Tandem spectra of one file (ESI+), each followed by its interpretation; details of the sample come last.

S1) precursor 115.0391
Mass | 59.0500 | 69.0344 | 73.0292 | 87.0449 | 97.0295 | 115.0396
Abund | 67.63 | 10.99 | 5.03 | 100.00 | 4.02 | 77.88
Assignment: Ion C5H7O3+, likely [M+H]+ of C5H6O3; structure open. RT 36 s.
Assigned peaks: 115.0396 C5H7O3+ precursor; 97.0295 C5H5O2+; 87.0449 C4H7O2+; 73.0292 C3H5O2+; 69.0344 C4H5O+; 59.0500 C3H7O+

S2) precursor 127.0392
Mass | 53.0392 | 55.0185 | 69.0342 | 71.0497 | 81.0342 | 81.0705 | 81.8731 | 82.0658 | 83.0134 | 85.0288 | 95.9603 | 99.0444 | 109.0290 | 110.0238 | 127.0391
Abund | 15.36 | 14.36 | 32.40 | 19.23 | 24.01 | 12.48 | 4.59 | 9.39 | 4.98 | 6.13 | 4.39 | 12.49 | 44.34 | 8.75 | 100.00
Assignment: The ion is C6H7O3+. RT 1 s.
Assigned peaks: 127.0391 C6H7O3+ precursor; 109.0290 C6H5O2+; 99.0444 C5H7O2+; 85.0288 C4H5O2+; 83.0134 C4H3O2+; 81.0342 C5H5O+; 71.0497 C4H7O+; 69.0342 C4H5O+; 55.0185 C3H3O+; 53.0392 C4H5+

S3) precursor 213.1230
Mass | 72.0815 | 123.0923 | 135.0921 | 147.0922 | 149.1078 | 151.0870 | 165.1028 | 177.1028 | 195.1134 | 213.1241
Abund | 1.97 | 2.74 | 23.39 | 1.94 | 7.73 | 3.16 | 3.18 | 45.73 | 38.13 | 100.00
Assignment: Ion C10H17N2O3+, likely [M+H]+ of C10H16N2O3; structure open. RT 42 s.
Assigned peaks: 213.1241 C10H17N2O3+ precursor; 195.1134 C10H15N2O2+; 177.1028 C10H13N2O+; 165.1028 C9H13N2O+; 151.0870 C8H11N2O+; 149.1078 C9H13N2+; 147.0922 C9H11N2+; 135.0921 C8H11N2+; 123.0923 C7H11N2+; 72.0815 C4H10N+
Candidates for C10H16N2O3 [M+H]+, with the chance of each: Cc1cnc(C)c(CC(O)C(O)CO)n1 (in silico): 8%; 4-(5,6-dimethylpyrazin-2-yl)butane-1,2,3-triol, Cc1ncc(CC(O)C(O)CO)nc1C: 7%; Cc1cnc(CC(O)C(O)CO)c(C)n1 (in silico): 4%; not listed: 81%

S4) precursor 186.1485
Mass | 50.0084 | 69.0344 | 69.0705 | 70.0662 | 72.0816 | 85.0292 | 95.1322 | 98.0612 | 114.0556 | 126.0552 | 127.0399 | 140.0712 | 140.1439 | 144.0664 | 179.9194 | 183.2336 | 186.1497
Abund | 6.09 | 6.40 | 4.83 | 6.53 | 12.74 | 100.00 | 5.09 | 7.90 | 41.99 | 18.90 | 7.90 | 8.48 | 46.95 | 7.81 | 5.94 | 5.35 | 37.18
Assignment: Ion C10H20NO2+, likely [M+H]+ of C10H19NO2; structure open. RT 19 s.
Assigned peaks: 186.1497 C10H20NO2+ precursor; 140.1439 C9H18N+; 114.0556 C5H8NO2+; 98.0612 C5H8NO+; 85.0292 C4H5O2+; 72.0816 C4H10N+; 70.0662 C4H8N+; 69.0705 C5H9+; 69.0344 C4H5O+

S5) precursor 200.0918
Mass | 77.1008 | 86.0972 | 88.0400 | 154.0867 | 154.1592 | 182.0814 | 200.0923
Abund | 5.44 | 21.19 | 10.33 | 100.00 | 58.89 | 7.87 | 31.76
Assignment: The ion is C9H14NO4+. RT 29 s.
Assigned peaks: 200.0923 C9H14NO4+ precursor; 182.0814 C9H12NO3+; 154.0867 C8H12NO2+; 88.0400 C3H6NO2+; 86.0972 C5H12N+
Candidates for C9H13NO4 [M+H]+, with the chance of each: Anticapsin, NC(CC1CCC(=O)C2OC12)C(=O)O: 8%; 5,5-dimethyl-3,4-dihydro-2H-pyridine-2,6-dicarboxylic acid, CC1(C)CCC(C(=O)O)N=C1C(=O)O: 3%; not listed: 89%

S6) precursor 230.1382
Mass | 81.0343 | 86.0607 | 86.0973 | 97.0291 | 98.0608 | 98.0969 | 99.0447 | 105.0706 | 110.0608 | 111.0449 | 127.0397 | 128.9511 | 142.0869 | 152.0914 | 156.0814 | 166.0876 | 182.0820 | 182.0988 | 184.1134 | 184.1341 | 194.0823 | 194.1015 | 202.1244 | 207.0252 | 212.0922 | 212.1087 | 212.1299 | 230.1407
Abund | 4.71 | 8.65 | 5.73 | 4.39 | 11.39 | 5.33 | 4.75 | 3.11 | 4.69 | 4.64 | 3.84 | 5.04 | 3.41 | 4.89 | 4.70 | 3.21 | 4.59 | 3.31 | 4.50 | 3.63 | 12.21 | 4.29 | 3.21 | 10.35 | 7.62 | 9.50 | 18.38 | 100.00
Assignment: The ion is C11H20NO4+. RT 37 s.
Assigned peaks: 230.1407 C11H20NO4+ precursor; 212.1299 C11H18NO3+; 184.1341 C10H18NO2+; 182.0820 C9H12NO3+; 166.0876 C9H12NO2+; 142.0869 C7H12NO2+; 127.0397 C6H7O3+; 111.0449 C6H7O2+; 110.0608 C6H8NO+; 105.0706 C8H9+; 99.0447 C5H7O2+; 98.0969 C6H12N+; 98.0608 C5H8NO+; 97.0291 C5H5O2+; 86.0973 C5H12N+; 86.0607 C4H8NO+; 81.0343 C5H5O+

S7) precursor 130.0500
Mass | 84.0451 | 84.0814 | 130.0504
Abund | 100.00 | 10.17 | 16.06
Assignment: The ion is C5H8NO3+. RT 1 s.
Assigned peaks: 130.0504 C5H8NO3+ precursor; 84.0451 C4H6NO+
Candidates, with the chance of each: glutamic acid, NC(CCC(=O)O)C(=O)O as [M+H-H2O]+: 24%; Pyroglutamic acid, O=C1CCC(C(=O)O)N1 as [M+H]+: 8%; not listed: 68%

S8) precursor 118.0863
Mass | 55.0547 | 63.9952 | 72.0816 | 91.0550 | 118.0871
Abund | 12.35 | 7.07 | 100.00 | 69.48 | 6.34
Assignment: The ion is C5H12NO2+. Class: Carboxylic acids and derivatives. RT 28 s.
Assigned peaks: 118.0871 C5H12NO2+ precursor; 72.0816 C4H10N+; 55.0547 C4H7+

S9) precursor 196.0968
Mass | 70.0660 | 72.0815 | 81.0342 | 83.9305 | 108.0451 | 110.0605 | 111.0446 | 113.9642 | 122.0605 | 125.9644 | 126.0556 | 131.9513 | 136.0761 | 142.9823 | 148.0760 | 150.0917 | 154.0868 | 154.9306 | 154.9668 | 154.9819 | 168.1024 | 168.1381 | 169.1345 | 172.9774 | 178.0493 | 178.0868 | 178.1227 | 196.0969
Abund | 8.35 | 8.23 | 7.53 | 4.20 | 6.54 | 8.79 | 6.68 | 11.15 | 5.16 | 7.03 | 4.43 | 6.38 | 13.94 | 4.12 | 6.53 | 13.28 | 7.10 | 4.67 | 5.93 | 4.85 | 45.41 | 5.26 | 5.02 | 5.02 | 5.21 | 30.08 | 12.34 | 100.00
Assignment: The ion is C10H14NO3+. RT 56 s.
Assigned peaks: 196.0969 C10H14NO3+ precursor; 178.0868 C10H12NO2+; 168.1024 C9H14NO2+; 154.0868 C8H12NO2+; 150.0917 C9H12NO+; 148.0760 C9H10NO+; 136.0761 C8H10NO+; 126.0556 C6H8NO2+; 122.0605 C7H8NO+; 111.0446 C6H7O2+; 110.0605 C6H8NO+; 108.0451 C6H6NO+; 81.0342 C5H5O+; 72.0815 C4H10N+; 70.0660 C4H8N+

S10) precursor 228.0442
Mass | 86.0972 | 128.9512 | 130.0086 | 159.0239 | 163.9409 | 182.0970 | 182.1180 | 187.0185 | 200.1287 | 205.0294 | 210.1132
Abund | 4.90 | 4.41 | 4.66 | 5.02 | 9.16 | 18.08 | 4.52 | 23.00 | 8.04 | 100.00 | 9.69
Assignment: Not annotated. RT 37 s.

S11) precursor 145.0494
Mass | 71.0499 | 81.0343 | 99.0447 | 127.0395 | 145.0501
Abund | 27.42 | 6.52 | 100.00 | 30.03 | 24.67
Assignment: The ion is C6H9O4+. RT 46 s.
Assigned peaks: 145.0501 C6H9O4+ precursor; 127.0395 C6H7O3+; 99.0447 C5H7O2+; 81.0343 C5H5O+; 71.0499 C4H7O+

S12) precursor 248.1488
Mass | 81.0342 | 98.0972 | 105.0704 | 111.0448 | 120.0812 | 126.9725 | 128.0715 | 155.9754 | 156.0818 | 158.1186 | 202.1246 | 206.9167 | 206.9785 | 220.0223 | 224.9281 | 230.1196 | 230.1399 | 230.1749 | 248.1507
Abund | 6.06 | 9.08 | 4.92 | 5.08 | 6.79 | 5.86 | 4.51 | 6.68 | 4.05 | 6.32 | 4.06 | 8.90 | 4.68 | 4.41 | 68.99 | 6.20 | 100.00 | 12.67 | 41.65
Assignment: The ion is C11H22NO5+. This ion alone may not settle the call. RT 35 s.
Assigned peaks: 248.1507 C11H22NO5+ precursor; 230.1399 C11H20NO4+; 158.1186 C8H16NO2+; 128.0715 C6H10NO2+; 120.0812 C8H10N+; 111.0448 C6H7O2+; 105.0704 C8H9+; 98.0972 C6H12N+; 81.0342 C5H5O+

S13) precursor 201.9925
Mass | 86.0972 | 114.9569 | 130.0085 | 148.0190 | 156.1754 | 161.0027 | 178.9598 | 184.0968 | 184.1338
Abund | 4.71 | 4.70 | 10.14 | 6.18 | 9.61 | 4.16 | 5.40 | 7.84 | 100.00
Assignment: Unassigned. RT 36 s.

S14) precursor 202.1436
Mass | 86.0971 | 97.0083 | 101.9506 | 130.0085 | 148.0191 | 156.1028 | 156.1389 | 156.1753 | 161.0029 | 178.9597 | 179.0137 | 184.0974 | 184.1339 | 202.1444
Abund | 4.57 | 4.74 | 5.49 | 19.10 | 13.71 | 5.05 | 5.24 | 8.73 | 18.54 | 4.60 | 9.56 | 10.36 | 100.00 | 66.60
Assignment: Ion C10H20NO3+, likely [M+H]+ of C10H19NO3; structure open. RT 49 s.
Assigned peaks: 202.1444 C10H20NO3+ precursor; 184.1339 C10H18NO2+; 156.1389 C9H18NO+; 156.1028 C8H14NO2+; 86.0971 C5H12N+

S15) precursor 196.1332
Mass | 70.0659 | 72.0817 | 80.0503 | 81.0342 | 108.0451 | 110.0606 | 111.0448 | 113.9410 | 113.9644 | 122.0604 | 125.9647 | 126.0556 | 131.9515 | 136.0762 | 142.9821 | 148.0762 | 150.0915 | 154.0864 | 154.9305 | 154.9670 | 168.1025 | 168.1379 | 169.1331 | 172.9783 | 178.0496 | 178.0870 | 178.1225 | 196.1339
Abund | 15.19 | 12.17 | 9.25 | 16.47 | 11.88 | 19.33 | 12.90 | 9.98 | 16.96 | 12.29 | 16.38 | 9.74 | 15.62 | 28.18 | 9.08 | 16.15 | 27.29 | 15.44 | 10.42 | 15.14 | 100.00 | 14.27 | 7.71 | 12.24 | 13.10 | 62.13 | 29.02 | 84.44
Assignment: The ion is C11H18NO2+. RT 51 s.
Assigned peaks: 196.1339 C11H18NO2+ precursor; 178.1225 C11H16NO+; 168.1025 C9H14NO2+; 154.0864 C8H12NO2+; 150.0915 C9H12NO+; 148.0762 C9H10NO+; 136.0762 C8H10NO+; 126.0556 C6H8NO2+; 122.0604 C7H8NO+; 111.0448 C6H7O2+; 110.0606 C6H8NO+; 108.0451 C6H6NO+; 81.0342 C5H5O+; 80.0503 C5H6N+; 72.0817 C4H10N+; 70.0659 C4H8N+

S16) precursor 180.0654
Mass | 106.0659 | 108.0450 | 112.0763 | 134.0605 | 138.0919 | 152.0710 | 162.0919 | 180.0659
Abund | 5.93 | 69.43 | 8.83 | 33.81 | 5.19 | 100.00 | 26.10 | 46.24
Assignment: The ion is C9H10NO3+. RT 54 s.
Assigned peaks: 180.0659 C9H10NO3+ precursor; 152.0710 C8H10NO2+; 134.0605 C8H8NO+; 108.0450 C6H6NO+; 106.0659 C7H8N+
Candidates, with the chance of each: alapyridaine, CC(C(=O)[O-])[n+]1cc(O)ccc1CO as [M+H-H2O]+: 4%; 2-[2-formyl-5-(hydroxymethyl)pyrrol-1-yl]propanoic acid, CC(C(=O)O)n1c(C=O)ccc1CO as [M+H-H2O]+ (in silico): 4%; CC1C(=O)OCc2ccc(C=O)n21 as [M+H]+: 3%; not listed: 89%

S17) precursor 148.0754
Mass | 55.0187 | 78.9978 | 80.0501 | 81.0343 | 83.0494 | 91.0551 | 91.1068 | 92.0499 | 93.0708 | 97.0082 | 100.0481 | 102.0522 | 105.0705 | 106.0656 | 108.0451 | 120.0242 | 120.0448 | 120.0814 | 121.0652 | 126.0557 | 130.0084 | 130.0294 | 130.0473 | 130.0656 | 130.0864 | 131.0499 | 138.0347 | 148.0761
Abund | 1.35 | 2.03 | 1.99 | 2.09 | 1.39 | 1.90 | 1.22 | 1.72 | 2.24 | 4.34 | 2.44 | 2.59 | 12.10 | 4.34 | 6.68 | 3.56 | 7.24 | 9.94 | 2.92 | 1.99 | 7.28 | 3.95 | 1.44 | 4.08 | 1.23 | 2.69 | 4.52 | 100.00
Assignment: The ion is C9H10NO+. RT 38 s.
Assigned peaks: 148.0761 C9H10NO+ precursor; 131.0499 C9H7O+; 130.0656 C9H8N+; 121.0652 C8H9O+; 120.0814 C8H10N+; 120.0448 C7H6NO+; 108.0451 C6H6NO+; 106.0656 C7H8N+; 105.0705 C8H9+; 93.0708 C7H9+; 92.0499 C6H6N+; 91.0551 C7H7+; 83.0494 C5H7O+; 81.0343 C5H5O+; 80.0501 C5H6N+; 55.0187 C3H3O+

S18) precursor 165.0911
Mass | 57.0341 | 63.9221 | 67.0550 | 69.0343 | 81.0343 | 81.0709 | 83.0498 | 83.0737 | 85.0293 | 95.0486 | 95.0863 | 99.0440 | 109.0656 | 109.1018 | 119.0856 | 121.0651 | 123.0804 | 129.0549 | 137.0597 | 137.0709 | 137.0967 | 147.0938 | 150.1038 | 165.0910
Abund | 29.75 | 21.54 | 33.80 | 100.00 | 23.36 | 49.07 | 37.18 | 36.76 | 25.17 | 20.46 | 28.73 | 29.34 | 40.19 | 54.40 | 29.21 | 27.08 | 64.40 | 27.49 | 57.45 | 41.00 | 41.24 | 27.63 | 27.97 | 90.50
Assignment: The ion is C10H13O2+. RT 31 s.
Assigned peaks: 165.0910 C10H13O2+ precursor; 137.0967 C9H13O+; 137.0597 C8H9O2+; 123.0804 C8H11O+; 121.0651 C8H9O+; 119.0856 C9H11+; 109.1018 C8H13+; 109.0656 C7H9O+; 99.0440 C5H7O2+; 95.0863 C7H11+; 85.0293 C4H5O2+; 83.0498 C5H7O+; 81.0709 C6H9+; 81.0343 C5H5O+; 69.0343 C4H5O+; 67.0550 C5H7+; 57.0341 C3H5O+
Candidates for C10H14O3 [M+H-H2O]+, with the chance of each: Furfuryl pentanoate, CCCCC(=O)OCc1ccco1: 30%; 7,7-dimethyl-2-oxobicyclo[2.2.1]heptane-1-carboxylic acid, CC1(C)C2CCC1(C(=O)O)C(=O)C2: 4%; not listed: 66%

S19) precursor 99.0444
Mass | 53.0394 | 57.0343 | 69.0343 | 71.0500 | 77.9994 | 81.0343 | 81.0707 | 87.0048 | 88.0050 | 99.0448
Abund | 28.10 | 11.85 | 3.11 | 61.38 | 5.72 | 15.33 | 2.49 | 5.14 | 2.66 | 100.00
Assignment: The ion is C5H7O2+. RT 51 s.
Assigned peaks: 99.0448 C5H7O2+ precursor; 81.0343 C5H5O+; 71.0500 C4H7O+; 69.0343 C4H5O+; 57.0343 C3H5O+; 53.0394 C4H5+
Candidates, with the chance of each: Levulinic acid, CC(=O)CCC(=O)O as [M+H-H2O]+: 30%; 2-methylbut-2-enedial, CC(C=O)=CC=O as [M+H]+: 5%; alpha-Angelica lactone, CC1=CCC(=O)O1 as [M+H]+: 3%; not listed: 62%

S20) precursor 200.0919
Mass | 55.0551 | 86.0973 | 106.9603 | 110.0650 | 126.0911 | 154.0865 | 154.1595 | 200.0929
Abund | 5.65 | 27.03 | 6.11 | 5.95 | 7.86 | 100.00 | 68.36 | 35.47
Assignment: The ion is C9H14NO4+. RT 6 s.
Assigned peaks: 200.0929 C9H14NO4+ precursor; 154.0865 C8H12NO2+; 126.0911 C7H12NO+; 86.0973 C5H12N+; 55.0551 C4H7+
Candidates for C9H13NO4 [M+H]+, with the chance of each: Anticapsin, NC(CC1CCC(=O)C2OC12)C(=O)O: 8%; 5,5-dimethyl-3,4-dihydro-2H-pyridine-2,6-dicarboxylic acid, CC1(C)CCC(C(=O)O)N=C1C(=O)O: 4%; not listed: 88%

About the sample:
Source given for the study: cereal vinegar sediment (food)
Acquired on: Q Exactive HF-X
Sample: extract: 80% methanol; material: cereal vinegar sediment; method: positive mode, HSS T3, Q Exactive HF-X
Study: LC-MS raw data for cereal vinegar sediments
Keywords: cereal vinegar sediment, LC-MS
